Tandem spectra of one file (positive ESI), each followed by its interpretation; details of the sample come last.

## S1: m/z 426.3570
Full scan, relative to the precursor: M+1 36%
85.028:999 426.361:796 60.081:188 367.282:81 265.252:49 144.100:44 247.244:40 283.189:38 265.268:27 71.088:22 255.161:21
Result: The ion is C25H48NO4+. Likely class: Fatty Acyls. (p = 1.00). tR 168 s.
Peaks:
  426.361 = C25H48NO4+ (precursor)
  367.282 = C22H39O4+
  265.252 = C18H33O+
  85.028 = C4H5O2+
  60.081 = C3H10N+

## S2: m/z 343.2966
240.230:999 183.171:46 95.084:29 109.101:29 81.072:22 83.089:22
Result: [M+H]+, C19H38N2O3, CCCCCCCCCCCC(=O)NCCC[N+](C)(C)CC(=O)[O-], Lauramidopropyl betaine [level 2] Branching and double-bond position are not determined by this spectrum. tR 168 s.
Peaks:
  240.230 = C15H30NO+
  109.101 = C8H13+

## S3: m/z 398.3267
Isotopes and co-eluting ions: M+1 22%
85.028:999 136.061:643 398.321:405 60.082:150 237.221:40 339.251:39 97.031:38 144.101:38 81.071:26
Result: acylcarnitine; CAR 16:1; C23H43NO4; [M+H]+. tR 168 s.
Peaks:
  398.321 = C23H44NO4+ (precursor)
  136.061 = C4H10NO4+
  85.028 = C4H5O2+
  60.082 = C3H10N+

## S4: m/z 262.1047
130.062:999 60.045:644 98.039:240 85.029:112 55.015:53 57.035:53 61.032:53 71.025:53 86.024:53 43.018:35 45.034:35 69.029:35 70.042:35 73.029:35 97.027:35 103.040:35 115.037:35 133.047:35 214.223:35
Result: C9H16N3O6+; most likely C9H15N3O6 as [M+H]+. No structure assigned. (p = 0.92). tR 169 s.
Peaks:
  86.024 = C3H4NO2+
  85.029 = C4H5O2+
  71.025 = C2H3N2O+
  60.045 = C2H6NO+
  57.035 = C3H5O+

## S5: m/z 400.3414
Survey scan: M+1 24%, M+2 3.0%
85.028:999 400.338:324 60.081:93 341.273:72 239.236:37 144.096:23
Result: The ion is C23H46NO4+. Likely class: Fatty Acyls. (p = 1.00). tR 170 s.
Peaks:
  400.338 = C23H46NO4+ (precursor)
  85.028 = C4H5O2+
  60.081 = C3H10N+

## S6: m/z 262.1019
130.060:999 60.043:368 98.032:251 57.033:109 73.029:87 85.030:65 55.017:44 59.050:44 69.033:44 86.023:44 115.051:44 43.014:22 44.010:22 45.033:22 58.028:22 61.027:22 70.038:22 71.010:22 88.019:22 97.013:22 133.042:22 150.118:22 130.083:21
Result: C9H16N3O6+; most likely C9H15N3O6 as [M+H]+. No structure assigned. (p = 0.94). tR 171 s.
Peaks:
  130.060 = C4H8N3O2+
  115.051 = C4H7N2O2+
  86.023 = C3H4NO2+
  73.029 = C3H5O2+
  69.033 = C4H5O+
  59.050 = C3H7O+
  57.033 = C3H5O+
  55.017 = C3H3O+

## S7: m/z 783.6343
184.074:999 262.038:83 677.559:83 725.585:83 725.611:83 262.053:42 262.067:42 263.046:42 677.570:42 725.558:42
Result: sphingomyelin; SM 40:3;O2; C45H87N2O6P; [M+H]+. tR 173 s.
Peaks:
  725.585 = C43H82O6P+
  725.558 = C41H78N2O6P+

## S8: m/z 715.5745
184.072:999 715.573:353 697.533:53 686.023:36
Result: [M+H]+ of SM 35:2;O2, C40H79N2O6P (rule-based lipid annotation). tR 174 s.
Peaks:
  715.573 = C40H80N2O6P+ (precursor)
  184.072 = C5H15NO4P+

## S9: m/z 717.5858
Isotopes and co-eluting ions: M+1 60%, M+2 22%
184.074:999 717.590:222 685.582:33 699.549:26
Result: sphingomyelin; SM 35:1;O2; C40H81N2O6P; [M+H]+. tR 175 s.

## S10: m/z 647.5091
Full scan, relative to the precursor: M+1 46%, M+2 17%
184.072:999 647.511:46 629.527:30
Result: sphingomyelin; SM 30:1;O2; C35H71N2O6P; [M+H]+. tR 179 s.
Peaks:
  647.511 = C35H72N2O6P+ (precursor)
  184.072 = C5H15NO4P+

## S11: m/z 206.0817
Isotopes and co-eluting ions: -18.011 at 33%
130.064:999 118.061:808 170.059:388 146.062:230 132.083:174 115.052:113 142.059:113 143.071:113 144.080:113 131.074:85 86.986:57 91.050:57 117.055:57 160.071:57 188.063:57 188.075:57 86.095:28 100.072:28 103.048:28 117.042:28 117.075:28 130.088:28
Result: C11H11NO3, seen as [M+H]+. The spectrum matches Indolelactic acid, OC(=O)C(O)Cc1c[nH]c2ccccc12 (MSI level 2). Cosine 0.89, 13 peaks. tR 179 s.
Peaks:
  170.059 = C11H8NO+
  144.080 = C10H10N+
  130.064 = C9H8N+ indolylmethyl (quinolinium)
  117.055 = C5H9O3+

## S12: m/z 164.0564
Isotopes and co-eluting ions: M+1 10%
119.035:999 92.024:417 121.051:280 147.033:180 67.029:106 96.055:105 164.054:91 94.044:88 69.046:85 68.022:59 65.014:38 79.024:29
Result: Level 3: C6H5N5O | [M+H]+ | Pterin or isomer | N=c1nc(O)c2nccnc2[nH]1. tR 181 s.
Peaks:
  121.051 = C5H5N4+
  119.035 = C5H3N4+
  96.055 = C4H6N3+
  92.024 = C4H2N3+
  67.029 = C3H3N2+
  65.014 = C3HN2+

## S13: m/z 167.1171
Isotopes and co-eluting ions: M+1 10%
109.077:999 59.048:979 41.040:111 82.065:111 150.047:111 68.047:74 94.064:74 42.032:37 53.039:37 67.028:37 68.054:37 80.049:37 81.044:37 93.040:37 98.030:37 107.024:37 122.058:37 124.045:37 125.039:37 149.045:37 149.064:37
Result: The ion is C9H15N2O+. (p = 0.96). tR 183 s.
Peaks:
  109.077 = C6H9N2+
  94.064 = C6H8N+
  82.065 = C5H8N+
  59.048 = C3H7O+
  41.040 = C3H5+

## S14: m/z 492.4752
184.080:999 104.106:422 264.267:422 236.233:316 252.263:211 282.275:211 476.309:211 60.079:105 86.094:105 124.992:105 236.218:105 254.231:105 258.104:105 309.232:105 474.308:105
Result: Head-group and chain ions give ceramide: Cer 18:1;O2/14:0, C32H63NO3, [M+H-H2O]+. tR 185 s.
Peaks:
  264.267 = C18H34N+

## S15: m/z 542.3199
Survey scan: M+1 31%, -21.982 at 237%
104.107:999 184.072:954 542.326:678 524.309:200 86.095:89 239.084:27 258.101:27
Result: The ion is C26H50NNaO7P+. Likely class: Glycerophospholipids. Another ion of the same compound would help confirm this. (p = 0.98). tR 186 s.
Peaks:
  542.326 = C26H50NNaO7P+ (precursor)
  524.309 = C26H48NNaO6P+
  104.107 = C5H14NO+

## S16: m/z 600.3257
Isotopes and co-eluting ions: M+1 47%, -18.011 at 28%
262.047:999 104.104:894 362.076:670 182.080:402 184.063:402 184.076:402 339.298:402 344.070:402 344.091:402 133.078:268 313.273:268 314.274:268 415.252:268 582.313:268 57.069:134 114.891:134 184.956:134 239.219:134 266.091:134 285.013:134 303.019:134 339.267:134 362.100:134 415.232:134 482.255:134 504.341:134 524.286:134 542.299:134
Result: Level 4: C31H40F3N7O2 | [M+H]+. tR 186 s.
Peaks:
  582.313 = C31H39F3N7O+
  482.255 = C27H31F3N5+
  344.091 = C19H13F3NO2+
  344.070 = C14H8F2N7O2+
  314.274 = C16H33FN5+
  239.219 = C16H28F+
  133.078 = C5H10FN2O+
  57.069 = C4H9+

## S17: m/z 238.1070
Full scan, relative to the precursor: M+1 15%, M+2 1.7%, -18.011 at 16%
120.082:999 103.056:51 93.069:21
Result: N-lactoyl-phenylalanine, CC(O)C(=O)NC(Cc1ccccc1)C(=O)O; C12H15NO4, [M+H]+. No standard was run. Likely class: Carboxylic acids and derivatives. (p = 0.92). tR 193 s.
Peaks:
  120.082 = C8H10N+ phenylalanine immonium
Chance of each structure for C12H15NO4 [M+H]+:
  N-lactoyl-phenylalanine, CC(O)C(=O)NC(Cc1ccccc1)C(=O)O, p=92%
  none of these, p=8%

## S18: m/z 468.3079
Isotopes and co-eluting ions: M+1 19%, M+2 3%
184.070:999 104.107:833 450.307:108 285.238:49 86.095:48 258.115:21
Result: C22H47NO7P, seen as [M]+: LPC 14:0. Compound class: lysophosphatidylcholine. tR 193 s.
Peaks:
  104.107 = C5H14NO+

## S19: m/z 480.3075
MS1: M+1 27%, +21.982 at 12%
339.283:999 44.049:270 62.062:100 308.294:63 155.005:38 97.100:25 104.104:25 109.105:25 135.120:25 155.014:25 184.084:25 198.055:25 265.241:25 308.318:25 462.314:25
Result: C23H47NO7P+; most likely C23H46NO7P as [M+H]+. No structure assigned. Likely class: Glycerophospholipids. (p = 0.96). tR 194 s.
Peaks:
  308.294 = C20H38NO+
  44.049 = C2H6N+

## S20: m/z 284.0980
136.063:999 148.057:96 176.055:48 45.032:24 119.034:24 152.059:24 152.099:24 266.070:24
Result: C10H14N5O5+; most likely C10H13N5O5 as [M+H]+. No structure assigned. (p = 0.93). tR 196 s.
Peaks:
  136.063 = C5H6N5+

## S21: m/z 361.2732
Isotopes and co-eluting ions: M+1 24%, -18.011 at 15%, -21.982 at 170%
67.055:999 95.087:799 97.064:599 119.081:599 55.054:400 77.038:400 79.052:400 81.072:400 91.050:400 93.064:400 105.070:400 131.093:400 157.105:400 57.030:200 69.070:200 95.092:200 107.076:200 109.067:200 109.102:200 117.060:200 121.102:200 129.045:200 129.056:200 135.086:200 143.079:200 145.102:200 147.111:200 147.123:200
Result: The ion is C21H38NaO3+. Another ion of the same compound would help confirm this. (p = 0.92). tR 197 s.
Peaks:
  145.102 = C11H13+
  121.102 = C9H13+
  109.102 = C8H13+
  105.070 = C8H9+
  97.064 = C6H9O+
  95.087 = C7H11+
  77.038 = C6H5+
  69.070 = C5H9+
  67.055 = C5H7+
  55.054 = C4H7+

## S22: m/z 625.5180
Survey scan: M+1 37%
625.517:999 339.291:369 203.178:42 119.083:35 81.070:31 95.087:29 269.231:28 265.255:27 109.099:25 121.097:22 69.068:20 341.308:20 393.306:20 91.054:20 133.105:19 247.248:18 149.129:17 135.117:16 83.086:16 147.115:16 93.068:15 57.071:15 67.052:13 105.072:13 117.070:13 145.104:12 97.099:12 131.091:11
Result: The ion is C39H70NaO4+. Another ion of the same compound would help confirm this. (p = 0.92). tR 197 s.
Peaks:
  625.517 = C39H70NaO4+ (precursor)
  341.308 = C21H41O3+
  339.291 = C21H39O3+
  135.117 = C10H15+
  95.087 = C7H11+
  91.054 = C7H7+
  83.086 = C6H11+
  81.070 = C6H9+
  69.068 = C5H9+
  57.071 = C4H9+

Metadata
Organism: Homo sapiens
Mass spectrometer: ABI Sciex 6600 TripleTOF
Genotype: circLARP2 knockout
Strain: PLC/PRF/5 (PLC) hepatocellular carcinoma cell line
Material: Cultured cells
Run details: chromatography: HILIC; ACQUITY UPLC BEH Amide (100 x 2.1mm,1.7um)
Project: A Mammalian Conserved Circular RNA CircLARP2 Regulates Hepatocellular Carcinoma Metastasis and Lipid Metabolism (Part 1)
